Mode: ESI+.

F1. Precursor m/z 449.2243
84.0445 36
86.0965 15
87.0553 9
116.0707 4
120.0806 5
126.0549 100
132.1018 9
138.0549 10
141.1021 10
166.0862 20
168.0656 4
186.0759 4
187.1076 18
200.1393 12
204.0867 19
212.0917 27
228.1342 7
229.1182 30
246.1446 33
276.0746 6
Likely formula C18H32N4O9 ([M+H]+, ion C18H33N4O9+). RT = 0.6 min.
Peaks:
246.1446: C10H20N3O4+
229.1182: C10H17N2O4+
228.1342: C10H18N3O3+
212.0917: C10H14NO4+
204.0867: C8H14NO5+
200.1393: C9H18N3O2+
187.1076: C8H15N2O3+
186.0759: C8H12NO4+
168.0656: C8H10NO3+
166.0862: C9H12NO2+
141.1021: C7H13N2O+
138.0549: C7H8NO2+
132.1018: C6H14NO2+
126.0549: C6H8NO2+
120.0806: C8H10N+
116.0707: C5H10NO2+
87.0553: C3H7N2O+
86.0965: C5H12N+
84.0445: C4H6NO+
Ranked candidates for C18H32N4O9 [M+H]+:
CC(=O)NC1C(NC(=O)CC(N)C(=O)NC(CC(C)C)C(=O)O)OC(CO)C(O)C1O (in silico): 0.10
CCC(C)C(NC(=O)C(N)CC(=O)NC1OC(CO)C(O)C(O)C1NC(C)=O)C(=O)O (in silico): 0.03
none of these: 0.87

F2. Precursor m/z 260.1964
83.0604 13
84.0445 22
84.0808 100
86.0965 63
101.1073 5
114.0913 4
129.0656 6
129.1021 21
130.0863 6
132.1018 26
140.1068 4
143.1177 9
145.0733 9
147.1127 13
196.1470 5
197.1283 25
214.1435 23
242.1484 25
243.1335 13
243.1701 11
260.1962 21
Likely formula C12H25N3O3 ([M+H]+, ion C12H26N3O3+). RT = 0.5 min.
Peaks:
260.1962: C12H26N3O3+ (precursor)
243.1701: C12H23N2O3+
214.1435: C11H20NO3+
197.1283: C10H17N2O2+
147.1127: C6H15N2O2+
143.1177: C7H15N2O+
140.1068: C8H14NO+
132.1018: C6H14NO2+
130.0863: C6H12NO2+
129.1021: C6H13N2O+
129.0656: C5H9N2O2+
114.0913: C6H12NO+
101.1073: C5H13N2+
86.0965: C5H12N+
84.0808: C5H10N+
84.0445: C4H6NO+
83.0604: C4H7N2+
Ranked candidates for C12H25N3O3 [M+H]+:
Lysyl-Isoleucine, CCC(C)C(NC(=O)C(N)CCCCN)C(=O)O: 0.07
H-Lys-Leu-OH, CC(C)CC(NC(=O)C(N)CCCCN)C(=O)O: 0.05
none of these: 0.88

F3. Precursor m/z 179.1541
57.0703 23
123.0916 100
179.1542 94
Ion formula C11H19N2+; adduct and structure open. RT = 0.5 min.
Peaks:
179.1542: C11H19N2+ (precursor)
123.0916: C7H11N2+
57.0703: C4H9+

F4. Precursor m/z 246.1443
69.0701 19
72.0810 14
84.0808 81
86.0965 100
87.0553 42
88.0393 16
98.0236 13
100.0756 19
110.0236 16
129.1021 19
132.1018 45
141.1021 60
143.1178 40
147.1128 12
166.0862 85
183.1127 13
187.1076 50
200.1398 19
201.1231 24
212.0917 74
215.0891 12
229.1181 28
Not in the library, but it fragments like aspartylleucine (CC(C)CC(NC(=O)C(N)CC(=O)O)C(=O)O) offset by -0.9840 = +HN -O. (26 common, 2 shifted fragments) That gives C10H19N3O4 ([M+H]+). The formula is firmer than the structure. May be an in-source fragment of F1. RT = 0.5 min.
Peaks:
229.1181: C10H17N2O4+
201.1231: C9H17N2O3+
200.1398: C9H18N3O2+
187.1076: C8H15N2O3+
183.1127: C9H15N2O2+
166.0862: C9H12NO2+
143.1178: C7H15N2O+
141.1021: C7H13N2O+
132.1018: C6H14NO2+
129.1021: C6H13N2O+
110.0236: C5H4NO2+
98.0236: C4H4NO2+
88.0393: C3H6NO2+
87.0553: C3H7N2O+
86.0965: C5H12N+
84.0808: C5H10N+
72.0810: C4H10N+
69.0701: C5H9+

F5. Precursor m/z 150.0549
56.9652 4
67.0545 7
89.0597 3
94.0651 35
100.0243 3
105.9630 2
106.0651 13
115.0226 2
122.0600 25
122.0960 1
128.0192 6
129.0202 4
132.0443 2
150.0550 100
Ion formula C8H8NO2+; adduct and structure open. RT = 0.6 min.
Peaks:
150.0550: C8H8NO2+ (precursor)
132.0443: C8H6NO+
122.0600: C7H8NO+
106.0651: C7H8N+
94.0651: C6H8N+
67.0545: C5H7+

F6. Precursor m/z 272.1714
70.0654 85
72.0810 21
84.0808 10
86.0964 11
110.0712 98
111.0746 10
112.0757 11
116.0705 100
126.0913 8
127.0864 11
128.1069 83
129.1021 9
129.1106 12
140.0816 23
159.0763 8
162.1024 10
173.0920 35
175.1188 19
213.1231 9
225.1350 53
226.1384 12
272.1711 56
Likely formula C11H21N5O3 ([M+H]+, ion C11H22N5O3+). RT = 0.5 min.
Peaks:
272.1711: C11H22N5O3+ (precursor)
225.1350: C10H17N4O2+
213.1231: C10H17N2O3+
175.1188: C6H15N4O2+
173.0920: C7H13N2O3+
162.1024: C9H12N3+
159.0763: C6H11N2O3+
140.0816: C6H10N3O+
129.1021: C6H13N2O+
128.1069: C7H14NO+
127.0864: C6H11N2O+
126.0913: C7H12NO+
116.0705: C5H10NO2+
110.0712: C5H8N3+
86.0964: C5H12N+
84.0808: C5H10N+
72.0810: C4H10N+
70.0654: C4H8N+
Ranked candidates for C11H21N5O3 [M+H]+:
Prolylarginine, N=C(N)NCCCC(NC(=O)C1CCCN1)C(=O)O: 0.22
NC(N)=NCCCC(N)C(=O)N1CCCC1C(=O)O: 0.10
none of these: 0.68

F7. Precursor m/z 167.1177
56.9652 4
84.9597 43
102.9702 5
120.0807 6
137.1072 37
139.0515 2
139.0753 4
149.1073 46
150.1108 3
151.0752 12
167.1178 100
Ion formula C9H15N2O+; adduct and structure open. RT = 1.0 min.
Peaks:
167.1178: C9H15N2O+ (precursor)
149.1073: C9H13N2+
137.1072: C8H13N2+
120.0807: C8H10N+

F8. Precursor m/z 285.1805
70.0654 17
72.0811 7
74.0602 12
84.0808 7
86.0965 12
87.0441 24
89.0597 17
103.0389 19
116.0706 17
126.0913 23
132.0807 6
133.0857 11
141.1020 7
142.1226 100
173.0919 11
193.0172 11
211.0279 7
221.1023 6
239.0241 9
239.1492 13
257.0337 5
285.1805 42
Likely formula C14H24N2O4 ([M+H]+, ion C14H25N2O4+). RT = 1.0 min.
Peaks:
285.1805: C14H25N2O4+ (precursor)
173.0919: C7H13N2O3+
142.1226: C8H16NO+
141.1020: C7H13N2O+
132.0807: C9H10N+
126.0913: C7H12NO+
116.0706: C5H10NO2+
103.0389: C4H7O3+
87.0441: C4H7O2+
86.0965: C5H12N+
84.0808: C5H10N+
74.0602: C3H8NO+
72.0811: C4H10N+
70.0654: C4H8N+

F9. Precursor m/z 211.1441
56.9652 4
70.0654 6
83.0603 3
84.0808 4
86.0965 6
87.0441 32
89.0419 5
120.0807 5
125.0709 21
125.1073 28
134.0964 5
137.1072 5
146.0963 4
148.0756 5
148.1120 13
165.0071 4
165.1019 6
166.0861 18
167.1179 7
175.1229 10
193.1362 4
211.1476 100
No confident match or formula. RT = 1.0 min

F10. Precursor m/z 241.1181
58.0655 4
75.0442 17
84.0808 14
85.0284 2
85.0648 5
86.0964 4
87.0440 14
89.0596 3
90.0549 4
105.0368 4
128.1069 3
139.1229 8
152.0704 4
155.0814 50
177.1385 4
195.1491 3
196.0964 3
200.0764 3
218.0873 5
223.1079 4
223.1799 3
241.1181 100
Ion formula C11H17N2O4+; adduct and structure open. RT = 0.4 min.
Peaks:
241.1181: C11H17N2O4+ (precursor)
223.1079: C11H15N2O3+
196.0964: C10H14NO3+
155.0814: C7H11N2O2+
152.0704: C8H10NO2+
139.1229: C8H15N2+
128.1069: C7H14NO+
90.0549: C3H8NO2+
89.0596: C4H9O2+
87.0440: C4H7O2+
86.0964: C5H12N+
85.0648: C5H9O+
85.0284: C4H5O2+
84.0808: C5H10N+
75.0442: C3H7O2+
58.0655: C3H8N+

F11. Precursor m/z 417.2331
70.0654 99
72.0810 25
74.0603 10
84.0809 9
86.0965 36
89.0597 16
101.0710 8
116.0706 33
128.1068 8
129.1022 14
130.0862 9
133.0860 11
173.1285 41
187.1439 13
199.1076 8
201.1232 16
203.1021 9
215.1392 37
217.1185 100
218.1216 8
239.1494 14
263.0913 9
Likely formula C18H32N4O7 ([M+H]+, ion C18H33N4O7+). RT = 0.6 min.
Peaks:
217.1185: C9H17N2O4+
215.1392: C10H19N2O3+
203.1021: C8H15N2O4+
201.1232: C9H17N2O3+
199.1076: C9H15N2O3+
187.1439: C9H19N2O2+
173.1285: C8H17N2O2+
130.0862: C6H12NO2+
129.1022: C6H13N2O+
128.1068: C7H14NO+
116.0706: C5H10NO2+
101.0710: C4H9N2O+
89.0597: C4H9O2+
86.0965: C5H12N+
84.0809: C5H10N+
74.0603: C3H8NO+
72.0810: C4H10N+
70.0654: C4H8N+
Ranked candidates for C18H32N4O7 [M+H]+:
CC(C)C(N)C(=O)NC(C(=O)N1CCCC1C(=O)NC(C(=O)O)C(C)O)C(C)O (in silico): 0.15
none of these: 0.85

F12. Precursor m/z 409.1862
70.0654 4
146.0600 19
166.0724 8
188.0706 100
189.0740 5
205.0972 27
[2M+H]+, C11H12N2O2, C(N)(Cc1c[nH]c2ccccc12)C(=O)O, Tryptophan [level 2]. RT = 0.7 min.
Peaks:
205.0972: C11H13N2O2+
188.0706: C11H10NO2+
146.0600: C9H8NO+

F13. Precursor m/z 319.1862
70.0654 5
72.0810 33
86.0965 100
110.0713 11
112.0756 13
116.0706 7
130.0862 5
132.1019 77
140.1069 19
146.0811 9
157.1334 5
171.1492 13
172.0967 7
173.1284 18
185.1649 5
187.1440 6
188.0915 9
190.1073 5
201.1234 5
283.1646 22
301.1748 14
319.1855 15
Likely formula C14H26N2O6 ([M+H]+, ion C14H27N2O6+). RT = 0.4 min.
Peaks:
319.1855: C14H27N2O6+ (precursor)
301.1748: C14H25N2O5+
283.1646: C14H23N2O4+
201.1234: C9H17N2O3+
190.1073: C8H16NO4+
188.0915: C8H14NO4+
187.1440: C9H19N2O2+
185.1649: C10H21N2O+
173.1284: C8H17N2O2+
172.0967: C8H14NO3+
171.1492: C9H19N2O+
157.1334: C8H17N2O+
146.0811: C6H12NO3+
140.1069: C8H14NO+
132.1019: C6H14NO2+
130.0862: C6H12NO2+
116.0706: C5H10NO2+
112.0756: C6H10NO+
86.0965: C5H12N+
72.0810: C4H10N+
70.0654: C4H8N+

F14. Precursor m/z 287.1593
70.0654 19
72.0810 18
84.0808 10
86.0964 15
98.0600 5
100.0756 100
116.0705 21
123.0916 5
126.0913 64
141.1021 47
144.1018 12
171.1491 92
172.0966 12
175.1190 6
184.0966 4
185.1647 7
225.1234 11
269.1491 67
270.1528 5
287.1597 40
Likely formula C13H22N2O5 ([M+H]+, ion C13H23N2O5+). RT = 0.5 min.
Peaks:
287.1597: C13H23N2O5+ (precursor)
269.1491: C13H21N2O4+
225.1234: C11H17N2O3+
185.1647: C10H21N2O+
184.0966: C9H14NO3+
172.0966: C8H14NO3+
171.1491: C9H19N2O+
144.1018: C7H14NO2+
141.1021: C7H13N2O+
126.0913: C7H12NO+
123.0916: C7H11N2+
116.0705: C5H10NO2+
100.0756: C5H10NO+
98.0600: C5H8NO+
86.0964: C5H12N+
84.0808: C5H10N+
72.0810: C4H10N+
70.0654: C4H8N+

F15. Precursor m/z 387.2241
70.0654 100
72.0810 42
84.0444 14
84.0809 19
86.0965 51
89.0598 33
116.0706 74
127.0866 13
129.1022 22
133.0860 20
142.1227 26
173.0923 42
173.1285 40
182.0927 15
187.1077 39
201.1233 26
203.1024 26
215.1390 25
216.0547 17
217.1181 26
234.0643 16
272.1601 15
Likely formula C17H30N4O6 ([M+H]+, ion C17H31N4O6+). RT = 0.7 min.
Peaks:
272.1601: C12H22N3O4+
217.1181: C9H17N2O4+
215.1390: C10H19N2O3+
203.1024: C8H15N2O4+
201.1233: C9H17N2O3+
187.1077: C8H15N2O3+
182.0927: C8H12N3O2+
173.1285: C8H17N2O2+
173.0923: C7H13N2O3+
142.1227: C8H16NO+
129.1022: C6H13N2O+
127.0866: C6H11N2O+
116.0706: C5H10NO2+
89.0598: C4H9O2+
86.0965: C5H12N+
84.0809: C5H10N+
84.0444: C4H6NO+
72.0810: C4H10N+
70.0654: C4H8N+

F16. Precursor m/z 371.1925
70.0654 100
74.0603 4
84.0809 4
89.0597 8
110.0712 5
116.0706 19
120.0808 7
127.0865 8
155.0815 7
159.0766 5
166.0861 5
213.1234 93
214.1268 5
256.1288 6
Likely formula C16H26N4O6 ([M+H]+, ion C16H27N4O6+). Likely class: Polypeptides. RT = 0.5 min.
Peaks:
256.1288: C11H18N3O4+
213.1234: C10H17N2O3+
166.0861: C9H12NO2+
159.0766: C6H11N2O3+
155.0815: C7H11N2O2+
127.0865: C6H11N2O+
120.0808: C8H10N+
116.0706: C5H10NO2+
110.0712: C5H8N3+
89.0597: C4H9O2+
84.0809: C5H10N+
74.0603: C3H8NO+
70.0654: C4H8N+
Ranked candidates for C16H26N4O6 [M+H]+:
CC(O)C(N)C(=O)NCC(=O)N1CCCC1C(=O)N1CCCC1C(=O)O (in silico): 0.12
none of these: 0.88

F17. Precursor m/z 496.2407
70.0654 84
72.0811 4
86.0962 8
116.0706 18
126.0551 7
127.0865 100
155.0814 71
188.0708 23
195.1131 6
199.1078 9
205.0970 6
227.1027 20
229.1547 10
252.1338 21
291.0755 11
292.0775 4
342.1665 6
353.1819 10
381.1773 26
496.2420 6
Likely formula C22H33N5O8 ([M+H]+, ion C22H34N5O8+). RT = 0.9 min.
Peaks:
496.2420: C22H34N5O8+ (precursor)
381.1773: C17H25N4O6+
353.1819: C16H25N4O5+
342.1665: C15H24N3O6+
252.1338: C12H18N3O3+
229.1547: C11H21N2O3+
227.1027: C10H15N2O4+
205.0970: C11H13N2O2+
199.1078: C9H15N2O3+
195.1131: C10H15N2O2+
188.0708: C11H10NO2+
155.0814: C7H11N2O2+
127.0865: C6H11N2O+
126.0551: C6H8NO2+
116.0706: C5H10NO2+
86.0962: C5H12N+
72.0811: C4H10N+
70.0654: C4H8N+
Ranked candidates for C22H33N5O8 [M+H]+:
NCC(=O)N1CCCC1C(=O)N1CCCC1C(=O)NC(CCC(=O)O)C(=O)N1CCCC1C(=O)O (in silico): 0.20
none of these: 0.80

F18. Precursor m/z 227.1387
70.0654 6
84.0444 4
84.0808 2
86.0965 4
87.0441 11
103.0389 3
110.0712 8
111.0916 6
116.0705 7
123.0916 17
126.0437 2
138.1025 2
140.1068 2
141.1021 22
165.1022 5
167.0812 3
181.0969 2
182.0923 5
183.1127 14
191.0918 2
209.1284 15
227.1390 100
Ion formula C11H19N2O3+; adduct and structure open. RT = 0.5 min.
Peaks:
227.1390: C11H19N2O3+ (precursor)
209.1284: C11H17N2O2+
183.1127: C9H15N2O2+
181.0969: C9H13N2O2+
167.0812: C8H11N2O2+
165.1022: C9H13N2O+
141.1021: C7H13N2O+
140.1068: C8H14NO+
123.0916: C7H11N2+
116.0705: C5H10NO2+
111.0916: C6H11N2+
103.0389: C4H7O3+
87.0441: C4H7O2+
86.0965: C5H12N+
84.0808: C5H10N+
84.0444: C4H6NO+
70.0654: C4H8N+

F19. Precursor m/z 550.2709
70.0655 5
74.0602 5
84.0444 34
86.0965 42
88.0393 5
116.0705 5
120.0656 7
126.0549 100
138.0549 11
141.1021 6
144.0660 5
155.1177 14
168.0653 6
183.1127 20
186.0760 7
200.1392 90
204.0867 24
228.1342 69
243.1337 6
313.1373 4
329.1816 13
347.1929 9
Likely formula C22H39N5O11 ([M+H]+, ion C22H40N5O11+). RT = 0.6 min.
Peaks:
347.1929: C14H27N4O6+
243.1337: C11H19N2O4+
228.1342: C10H18N3O3+
204.0867: C8H14NO5+
200.1392: C9H18N3O2+
186.0760: C8H12NO4+
183.1127: C9H15N2O2+
168.0653: C8H10NO3+
155.1177: C8H15N2O+
144.0660: C6H10NO3+
141.1021: C7H13N2O+
138.0549: C7H8NO2+
126.0549: C6H8NO2+
120.0656: C4H10NO3+
116.0705: C5H10NO2+
88.0393: C3H6NO2+
86.0965: C5H12N+
84.0444: C4H6NO+
74.0602: C3H8NO+
70.0655: C4H8N+
Ranked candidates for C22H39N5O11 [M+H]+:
CCC(C)C(NC(=O)C(N)CC(=O)NC1OC(CO)C(O)C(O)C1NC(C)=O)C(=O)NC(C(=O)O)C(C)O (in silico): 0.08
CCC(C)C(NC(=O)C(N)CC(N)=O)C(=O)NC(C(=O)O)C(C)OC1OC(CO)C(O)C(O)C1NC(C)=O (in silico): 0.03
none of these: 0.89

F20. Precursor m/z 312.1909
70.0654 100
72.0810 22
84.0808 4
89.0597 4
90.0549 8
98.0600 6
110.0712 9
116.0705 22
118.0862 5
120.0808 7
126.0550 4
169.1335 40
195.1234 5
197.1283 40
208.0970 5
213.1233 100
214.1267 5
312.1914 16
C15H25N3O4, seen as [M+H]+. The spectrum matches Val-pro-pro, O=C(O)C1CCCN1C(=O)C1CCCN1C(=O)C(N)C(C)C (MSI level 2). RT = 0.5 min.
Peaks:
312.1914: C15H26N3O4+ (precursor)
213.1233: C10H17N2O3+
197.1283: C10H17N2O2+
169.1335: C9H17N2O+
116.0705: C5H10NO2+
72.0810: C4H10N+ valine immonium
70.0654: C4H8N+ pyrrolinium (proline/pyrrolidine immonium)

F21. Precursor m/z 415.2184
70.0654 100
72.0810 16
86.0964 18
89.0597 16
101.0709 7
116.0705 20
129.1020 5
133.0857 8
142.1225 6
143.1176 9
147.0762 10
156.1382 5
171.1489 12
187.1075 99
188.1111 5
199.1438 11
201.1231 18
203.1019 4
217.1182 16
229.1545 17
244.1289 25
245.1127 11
Likely formula C18H30N4O7 ([M+H]+, ion C18H31N4O7+). RT = 1.0 min.
Peaks:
245.1127: C10H17N2O5+
244.1289: C10H18N3O4+
229.1545: C11H21N2O3+
217.1182: C9H17N2O4+
203.1019: C8H15N2O4+
201.1231: C9H17N2O3+
199.1438: C10H19N2O2+
187.1075: C8H15N2O3+
171.1489: C9H19N2O+
156.1382: C9H18NO+
147.0762: C5H11N2O3+
143.1176: C7H15N2O+
142.1225: C8H16NO+
129.1020: C6H13N2O+
116.0705: C5H10NO2+
101.0709: C4H9N2O+
89.0597: C4H9O2+
86.0964: C5H12N+
72.0810: C4H10N+
70.0654: C4H8N+

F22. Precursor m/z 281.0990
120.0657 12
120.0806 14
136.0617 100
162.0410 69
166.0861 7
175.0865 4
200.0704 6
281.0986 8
Likely formula C10H12N6O4 ([M+H]+, ion C10H13N6O4+). RT = 0.8 min.
Peaks:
281.0986: C10H13N6O4+ (precursor)
162.0410: C6H4N5O+
136.0617: C5H6N5+
120.0657: C4H10NO3+
Ranked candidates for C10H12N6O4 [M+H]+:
3-hydroxy-2-(7H-purin-6-ylcarbamoylamino)butanoic acid, CC(O)C(NC(=O)Nc1ncnc2nc[nH]c12)C(=O)O: 0.47
none of these: 0.53

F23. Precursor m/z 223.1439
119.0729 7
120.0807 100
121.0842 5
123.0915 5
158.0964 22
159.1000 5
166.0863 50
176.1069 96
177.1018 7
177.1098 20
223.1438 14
Ion formula C12H19N2O2+; adduct and structure open. RT = 0.7 min.
Peaks:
223.1438: C12H19N2O2+ (precursor)
177.1018: C10H13N2O+
176.1069: C11H14NO+
166.0863: C9H12NO2+
158.0964: C11H12N+
123.0915: C7H11N2+
120.0807: C8H10N+

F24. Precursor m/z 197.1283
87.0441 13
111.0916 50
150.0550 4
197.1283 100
Ion formula C10H17N2O2+; adduct and structure open. May be an in-source fragment. RT = 0.6 min.
Peaks:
197.1283: C10H17N2O2+ (precursor)
111.0916: C6H11N2+
87.0441: C4H7O2+

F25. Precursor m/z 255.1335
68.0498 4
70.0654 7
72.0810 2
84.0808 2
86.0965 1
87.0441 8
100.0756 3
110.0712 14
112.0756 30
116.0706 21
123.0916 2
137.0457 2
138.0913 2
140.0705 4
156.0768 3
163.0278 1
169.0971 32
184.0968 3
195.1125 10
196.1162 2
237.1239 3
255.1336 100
Likely formula C12H18N2O4 ([M+H]+, ion C12H19N2O4+). RT = 0.4 min.
Peaks:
255.1336: C12H19N2O4+ (precursor)
237.1239: C12H17N2O3+
195.1125: C10H15N2O2+
184.0968: C9H14NO3+
169.0971: C8H13N2O2+
140.0705: C7H10NO2+
138.0913: C8H12NO+
123.0916: C7H11N2+
116.0706: C5H10NO2+
112.0756: C6H10NO+
100.0756: C5H10NO+
87.0441: C4H7O2+
86.0965: C5H12N+
84.0808: C5H10N+
72.0810: C4H10N+
70.0654: C4H8N+
68.0498: C4H6N+

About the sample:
Species: Homo sapiens
Instrument: Q Exactive
Study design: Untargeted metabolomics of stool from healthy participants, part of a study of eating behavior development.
Extract: ethanol-water (9:1)
Method: C18 RP-UHPLC, Q Exactive, positive mode
Material: stool
Clinical group: healthy
Study: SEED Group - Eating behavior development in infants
Keywords: Metabolomics
